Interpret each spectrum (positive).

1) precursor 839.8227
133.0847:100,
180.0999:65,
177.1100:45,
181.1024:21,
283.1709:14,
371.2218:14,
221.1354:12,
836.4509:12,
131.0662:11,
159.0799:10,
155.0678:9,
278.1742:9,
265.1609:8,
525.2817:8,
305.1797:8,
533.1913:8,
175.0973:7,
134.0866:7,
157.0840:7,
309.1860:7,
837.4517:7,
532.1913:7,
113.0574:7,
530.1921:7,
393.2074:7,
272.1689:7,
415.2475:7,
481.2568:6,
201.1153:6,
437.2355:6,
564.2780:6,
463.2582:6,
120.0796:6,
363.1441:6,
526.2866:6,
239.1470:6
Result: Unknown. tR 335 s.

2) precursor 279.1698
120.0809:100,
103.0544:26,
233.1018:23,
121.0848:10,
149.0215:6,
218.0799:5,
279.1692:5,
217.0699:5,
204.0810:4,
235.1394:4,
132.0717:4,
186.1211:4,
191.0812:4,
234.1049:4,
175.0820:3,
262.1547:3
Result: Likely formula C15H22N2O3 ([M+H]+, ion C15H23N2O3+). Likely class: Carboxylic acids and derivatives. (p = 0.91). tR 181 s.
Fragment ions: 279.1692 = C15H23N2O3+ precursor; 120.0809 = C8H10N+; 103.0544 = C8H7+

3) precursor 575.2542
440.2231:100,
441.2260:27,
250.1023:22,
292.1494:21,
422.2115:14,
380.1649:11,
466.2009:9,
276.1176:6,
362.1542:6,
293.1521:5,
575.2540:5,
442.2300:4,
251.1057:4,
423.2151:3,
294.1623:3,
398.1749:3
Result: C33H35FN2O6, [M+H]+: para-Hydroxyatorvastatin or an isomer (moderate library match). Fc1ccc(-c2c(-c3ccccc3)c(C(=O)Nc3ccc(O)cc3)c(C(C)C)n2CCC(O)CC(O)CC(=O)O)cc1 Could also be ortho-Hydroxyatorvastatin (CC(C)c1c(C(=O)Nc2ccccc2O)c(-c2ccccc2)c(-c2ccc(F)cc2)n1CCC(O)CC(O)CC(=O)O). tR 408 s.
Fragment ions: 575.2540 = C33H36FN2O6+ precursor; 292.1494 = C20H19FN+; 276.1176 = C19H15FN+; 250.1023 = C17H13FN+

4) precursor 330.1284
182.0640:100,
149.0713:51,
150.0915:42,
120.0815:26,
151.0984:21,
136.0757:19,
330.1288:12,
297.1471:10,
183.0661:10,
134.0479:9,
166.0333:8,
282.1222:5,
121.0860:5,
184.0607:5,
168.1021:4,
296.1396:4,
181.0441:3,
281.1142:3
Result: Level 2: Ufiprazole | C17H19N3O2S | [M+H]+ | COc1ccc2[nH]c(SCc3ncc(C)c(OC)c3C)nc2c1. Compound class: Organoheterocyclic compounds > Benzimidazoles. tR 272 s.
Fragment ions: 330.1288 = C17H20N3O2S+ precursor; 297.1471 = C17H19N3O2+•; 296.1396 = C17H18N3O2+ loss of H2S; 282.1222 = C16H16N3O2+ loss of CH4S; 182.0640 = C9H12NOS+; 168.1021 = C9H14NO2+; 151.0984 = C9H13NO+•; 150.0915 = C9H12NO+; 149.0713 = C8H9N2O+; 136.0757 = C8H10NO+; 120.0815 = C8H10N+

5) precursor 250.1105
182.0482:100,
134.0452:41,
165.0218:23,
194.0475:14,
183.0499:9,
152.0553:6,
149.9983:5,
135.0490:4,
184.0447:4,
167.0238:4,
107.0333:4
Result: Likely formula C11H15N5S ([M+H]+, ion C11H16N5S+). Likely class: Imidazopyrimidines. (p = 0.97). tR 344 s.
Possible structures for C11H15N5S [M+H]+ (probability): N-(3-methylbut-2-enyl)-2-methylsulfanyl-7H-purin-6-amine, CSc1nc(NCC=C(C)C)c2[nH]cnc2n1 0.34; none of these 0.66
Fragment ions: 182.0482 = C6H8N5S+ loss of C5H8; 165.0218 = C6H5N4S+ loss of C5H11N; 134.0452 = C5H4N5+

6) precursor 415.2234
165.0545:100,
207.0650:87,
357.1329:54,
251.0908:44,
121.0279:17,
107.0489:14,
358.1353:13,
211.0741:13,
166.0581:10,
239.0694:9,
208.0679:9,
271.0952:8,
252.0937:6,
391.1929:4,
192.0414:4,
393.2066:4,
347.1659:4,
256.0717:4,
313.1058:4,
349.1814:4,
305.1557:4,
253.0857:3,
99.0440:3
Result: No confident match or formula. tR 268 s.

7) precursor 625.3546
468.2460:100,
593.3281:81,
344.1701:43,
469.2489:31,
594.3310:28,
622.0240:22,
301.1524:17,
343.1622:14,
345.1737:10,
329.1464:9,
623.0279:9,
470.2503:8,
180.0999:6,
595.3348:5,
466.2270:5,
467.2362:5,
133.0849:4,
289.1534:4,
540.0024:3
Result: Likely formula C34H48N4O7 ([M+H]+, ion C34H49N4O7+). Likely class: Tetrapyrroles and derivatives. (p = 0.94). tR 322 s.
Fragment ions: 468.2460 = C26H34N3O5+; 344.1701 = C16H26NO7+; 289.1534 = C16H21N2O3+

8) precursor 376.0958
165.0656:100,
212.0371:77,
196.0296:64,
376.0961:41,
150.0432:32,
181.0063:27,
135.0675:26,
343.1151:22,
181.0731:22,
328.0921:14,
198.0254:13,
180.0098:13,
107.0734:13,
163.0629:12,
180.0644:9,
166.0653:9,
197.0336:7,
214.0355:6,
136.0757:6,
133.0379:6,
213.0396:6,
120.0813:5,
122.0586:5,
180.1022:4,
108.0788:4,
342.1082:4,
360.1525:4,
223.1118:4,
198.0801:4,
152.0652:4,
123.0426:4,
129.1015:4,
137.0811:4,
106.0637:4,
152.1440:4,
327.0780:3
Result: Likely formula C17H17N3O5S ([M+H]+, ion C17H18N3O5S+). Likely class: Benzimidazoles. (p = 0.92). tR 161 s.
Fragment ions: 376.0961 = C17H18N3O5S+ precursor; 343.1151 = C17H17N3O5+•; 342.1082 = C17H16N3O5+ loss of H2S; 328.0921 = C16H14N3O5+ loss of CH4S; 223.1118 = C16H15O+; 212.0371 = C9H10NO3S+; 198.0254 = C11H6N2S+•; 181.0731 = C9H11NO3+•; 181.0063 = C7H5N2O2S+; 180.1022 = C10H14NO2+; 180.0644 = C9H10NO3+; 165.0656 = C8H9N2O2+; 163.0629 = C9H9NO2+•; 150.0432 = C7H6N2O2+•; 136.0757 = C8H10NO+; 135.0675 = C8H9NO+•; 120.0813 = C8H10N+; 107.0734 = C7H9N+•

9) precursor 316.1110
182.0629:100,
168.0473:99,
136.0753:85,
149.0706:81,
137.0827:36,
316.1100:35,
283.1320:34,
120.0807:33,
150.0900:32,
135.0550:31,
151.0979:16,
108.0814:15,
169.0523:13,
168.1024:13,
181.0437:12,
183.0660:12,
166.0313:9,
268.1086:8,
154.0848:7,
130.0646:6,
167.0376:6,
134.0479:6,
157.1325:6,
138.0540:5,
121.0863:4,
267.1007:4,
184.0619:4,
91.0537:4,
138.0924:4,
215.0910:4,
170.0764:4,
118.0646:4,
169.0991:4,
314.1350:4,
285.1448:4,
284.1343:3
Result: Likely formula C16H17N3O2S ([M+H]+, ion C16H18N3O2S+). Likely class: Benzimidazoles. (p = 0.99). tR 217 s.
Possible structures for C16H17N3O2S [M+H]+ (probability): 5-O-Desmethyl Omeprazole Sulfide, COc1c(C)cnc(CSc2nc3ccc(O)cc3[nH]2)c1C 0.48; Omeprazole 4-desmethylthioether, COc1ccc2nc(SCc3[nH]cc(C)c(=O)c3C)[nH]c2c1 0.08; none of these 0.44
Fragment ions: 316.1100 = C16H18N3O2S+ precursor; 283.1320 = C16H17N3O2+•; 268.1086 = C15H14N3O2+ loss of CH4S; 182.0629 = C9H12NOS+; 181.0437 = C8H9N2OS+; 168.1024 = C9H14NO2+; 168.0473 = C8H10NOS+; 166.0313 = C8H8NOS+; 149.0706 = C8H9N2O+; 138.0540 = C7H8NO2+; 137.0827 = C8H11NO+•; 136.0753 = C8H10NO+; 135.0550 = C7H7N2O+; 130.0646 = C9H8N+; 120.0807 = C8H10N+; 108.0814 = C7H10N+; 91.0537 = C7H7+

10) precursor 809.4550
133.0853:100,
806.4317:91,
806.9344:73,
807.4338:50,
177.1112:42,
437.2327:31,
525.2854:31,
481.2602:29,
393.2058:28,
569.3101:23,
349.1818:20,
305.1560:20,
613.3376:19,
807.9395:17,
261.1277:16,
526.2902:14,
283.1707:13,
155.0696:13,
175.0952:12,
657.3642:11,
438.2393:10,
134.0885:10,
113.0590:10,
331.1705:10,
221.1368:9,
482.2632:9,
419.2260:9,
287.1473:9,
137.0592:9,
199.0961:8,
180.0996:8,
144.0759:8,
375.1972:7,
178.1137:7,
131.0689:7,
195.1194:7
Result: No confident match or formula. tR 313 s.

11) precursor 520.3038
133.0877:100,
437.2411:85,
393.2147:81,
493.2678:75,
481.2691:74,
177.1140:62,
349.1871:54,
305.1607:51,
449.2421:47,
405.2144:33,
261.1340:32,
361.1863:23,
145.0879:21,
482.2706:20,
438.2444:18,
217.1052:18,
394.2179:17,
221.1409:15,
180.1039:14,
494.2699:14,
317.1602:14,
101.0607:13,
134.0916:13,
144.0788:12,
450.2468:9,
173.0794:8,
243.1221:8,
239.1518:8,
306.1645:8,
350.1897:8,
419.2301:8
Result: Not annotated. tR 283 s.

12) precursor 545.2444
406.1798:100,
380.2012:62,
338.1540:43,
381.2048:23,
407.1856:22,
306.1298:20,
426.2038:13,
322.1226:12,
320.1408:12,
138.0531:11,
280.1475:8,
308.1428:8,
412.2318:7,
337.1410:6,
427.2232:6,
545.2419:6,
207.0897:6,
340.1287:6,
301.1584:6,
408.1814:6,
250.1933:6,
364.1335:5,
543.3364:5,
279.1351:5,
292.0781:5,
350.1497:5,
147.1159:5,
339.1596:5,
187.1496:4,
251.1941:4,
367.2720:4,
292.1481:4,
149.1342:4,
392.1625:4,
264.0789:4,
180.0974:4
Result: Ion C32H34FN2O5+; neutral C32H33FN2O5, RDBE 17; structure open. tR 487 s.
Fragment ions: 545.2419 = C32H34FN2O5+ precursor; 427.2232 = C24H31N2O5+; 426.2038 = C28H28NO3+; 337.1410 = C21H21O4+; 306.1298 = C20H17FNO+; 292.1481 = C20H19FN+; 292.0781 = C18H11FNO2+; 280.1475 = C19H19FN+; 187.1496 = C11H20FO+; 149.1342 = C8H18FO+; 147.1159 = C11H15+

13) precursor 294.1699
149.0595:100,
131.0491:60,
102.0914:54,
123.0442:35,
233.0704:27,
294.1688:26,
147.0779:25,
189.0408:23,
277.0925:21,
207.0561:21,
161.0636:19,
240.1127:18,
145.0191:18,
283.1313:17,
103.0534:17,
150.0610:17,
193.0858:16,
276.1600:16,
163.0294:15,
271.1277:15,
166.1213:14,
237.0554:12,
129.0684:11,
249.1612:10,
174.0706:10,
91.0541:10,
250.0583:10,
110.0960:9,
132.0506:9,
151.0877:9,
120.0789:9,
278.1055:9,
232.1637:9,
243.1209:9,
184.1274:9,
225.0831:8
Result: Ion formula C16H24NO4+; adduct and structure open. (p = 0.97). tR 238 s.
Fragment ions: 294.1688 = C16H24NO4+ precursor; 276.1600 = C16H22NO3+ loss of H2O; 240.1127 = C16H16O2+•; 193.0858 = C11H13O3+; 149.0595 = C9H9O2+; 131.0491 = C9H7O+; 123.0442 = C7H7O2+; 110.0960 = C7H12N+; 103.0534 = C8H7+; 102.0914 = C5H12NO+; 91.0541 = C7H7+

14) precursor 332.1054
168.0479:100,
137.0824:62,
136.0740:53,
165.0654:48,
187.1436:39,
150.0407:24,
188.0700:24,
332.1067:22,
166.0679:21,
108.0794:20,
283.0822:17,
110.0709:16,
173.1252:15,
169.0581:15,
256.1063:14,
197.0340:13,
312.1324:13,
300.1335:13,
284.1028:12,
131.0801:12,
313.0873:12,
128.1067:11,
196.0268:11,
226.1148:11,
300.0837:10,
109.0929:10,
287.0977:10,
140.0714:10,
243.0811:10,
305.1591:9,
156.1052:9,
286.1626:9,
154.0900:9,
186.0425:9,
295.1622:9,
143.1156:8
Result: Likely formula C16H17N3O3S ([M+H]+, ion C16H18N3O3S+). Likely class: Benzimidazoles. (p = 0.97). tR 132 s.
Possible structures for C16H17N3O3S [M+H]+ (probability): COc1ccc2nc(SCc3[nH]cc(C)c(=O)c3C)[nH]c2c1O (in silico) 0.14; COc1ccc2nc(S(=O)Cc3[nH]cc(C)c(=O)c3C)[nH]c2c1 0.07; COc1cc(O)c2nc(SCc3[nH]cc(C)c(=O)c3C)[nH]c2c1 (in silico) 0.03; none of these 0.76
Fragment ions: 332.1067 = C16H18N3O3S+ precursor; 313.0873 = C16H15N3O2S+•; 300.1335 = C16H18N3O3+ loss of S; 284.1028 = C15H14N3O3+ loss of CH4S; 256.1063 = C14H14N3O2+ loss of C2H4OS; 243.0811 = C10H15N2O3S+ loss of C6H3N; 188.0700 = C11H10NO2+; 168.0479 = C8H10NOS+; 165.0654 = C8H9N2O2+; 140.0714 = C7H10NO2+; 137.0824 = C8H11NO+•; 110.0709 = C5H8N3+

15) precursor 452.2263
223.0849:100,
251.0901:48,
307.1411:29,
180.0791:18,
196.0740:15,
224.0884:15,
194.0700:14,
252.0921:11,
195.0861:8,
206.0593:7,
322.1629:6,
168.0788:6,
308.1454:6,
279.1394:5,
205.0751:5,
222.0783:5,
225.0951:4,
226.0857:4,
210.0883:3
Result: Likely formula C24H29N5O4 ([M+H]+, ion C24H30N5O4+). Likely class: Carboxylic acids and derivatives. (p = 0.97). tR 412 s.
Possible structures for C24H29N5O4 [M+H]+ (probability): CCCCC(=O)N(Cc1ccc(-c2ccccc2-c2nn[nH]n2)c(O)c1)C(C(=O)O)C(C)C (in silico) 0.09; Valeryl-4-hydroxyvalsartan, CC(O)CCC(=O)N(Cc1ccc(-c2ccccc2-c2nn[nH]n2)cc1)C(C(=O)O)C(C)C 0.04; none of these 0.87
Fragment ions: 307.1411 = C14H19N4O4+; 279.1394 = C19H19O2+; 251.0901 = C11H13N3O4+•; 206.0593 = C14H8NO+; 205.0751 = C14H9N2+; 194.0700 = C12H8N3+

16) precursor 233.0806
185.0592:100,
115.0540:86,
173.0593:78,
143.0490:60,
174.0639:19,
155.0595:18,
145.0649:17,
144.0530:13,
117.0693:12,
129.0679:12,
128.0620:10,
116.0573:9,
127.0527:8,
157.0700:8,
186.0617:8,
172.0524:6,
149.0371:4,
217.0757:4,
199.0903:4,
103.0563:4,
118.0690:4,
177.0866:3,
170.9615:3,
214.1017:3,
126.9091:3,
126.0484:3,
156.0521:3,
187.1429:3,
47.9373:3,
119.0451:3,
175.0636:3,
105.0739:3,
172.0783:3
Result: Ion formula C13H13O4+; adduct and structure open. (p = 0.99). tR 484 s.
Possible structures for C13H12O4 [M+H]+ (probability): methyl (2E,4E)-5-(1,3-benzodioxol-5-yl)penta-2,4-dienoate, COC(=O)C=CC=Cc1ccc2c(c1)OCO2 0.06; O=C1CC2Cc3cc4c(cc3CC2O1)OCO4 0.04; 5-(1,3-benzodioxol-5-yl)-3-methylpenta-2,4-dienoic acid, CC(C=Cc1ccc2c(c1)OCO2)=CC(=O)O 0.04; none of these 0.86
Fragment ions: 185.0592 = C12H9O2+ loss of CH4O2; 173.0593 = C11H9O2+ loss of C2H4O2; 145.0649 = C10H9O+ loss of C3H4O3; 143.0490 = C10H7O+ loss of C3H6O3; 117.0693 = C9H9+; 115.0540 = C9H7+

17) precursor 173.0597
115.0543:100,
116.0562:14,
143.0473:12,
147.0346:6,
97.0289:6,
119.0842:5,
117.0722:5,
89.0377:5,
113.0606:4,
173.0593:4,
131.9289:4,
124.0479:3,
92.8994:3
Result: Ion formula C11H9O2+; adduct and structure open. Possibly formed in the source. (p = 0.93). tR 483 s.
Fragment ions: 173.0593 = C11H9O2+ precursor; 115.0543 = C9H7+ loss of C2H2O2; 97.0289 = C5H5O2+ loss of C6H4; 89.0377 = C7H5+ loss of C4H4O2

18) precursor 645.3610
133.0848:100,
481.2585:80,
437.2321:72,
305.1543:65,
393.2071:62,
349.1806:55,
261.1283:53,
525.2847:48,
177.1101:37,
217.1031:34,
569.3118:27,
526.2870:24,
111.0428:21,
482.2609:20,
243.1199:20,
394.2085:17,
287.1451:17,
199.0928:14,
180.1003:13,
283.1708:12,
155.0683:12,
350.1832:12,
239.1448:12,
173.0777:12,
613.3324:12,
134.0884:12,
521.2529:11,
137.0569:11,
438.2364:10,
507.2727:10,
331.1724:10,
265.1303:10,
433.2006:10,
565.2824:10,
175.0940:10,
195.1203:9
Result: Not annotated. tR 295 s.

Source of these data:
Listed for the study as a whole: Homo sapiens, Rattus norvegicus
Acquired on: maXis
Preparation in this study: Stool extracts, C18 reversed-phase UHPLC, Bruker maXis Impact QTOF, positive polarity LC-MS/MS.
Material: stool
Method: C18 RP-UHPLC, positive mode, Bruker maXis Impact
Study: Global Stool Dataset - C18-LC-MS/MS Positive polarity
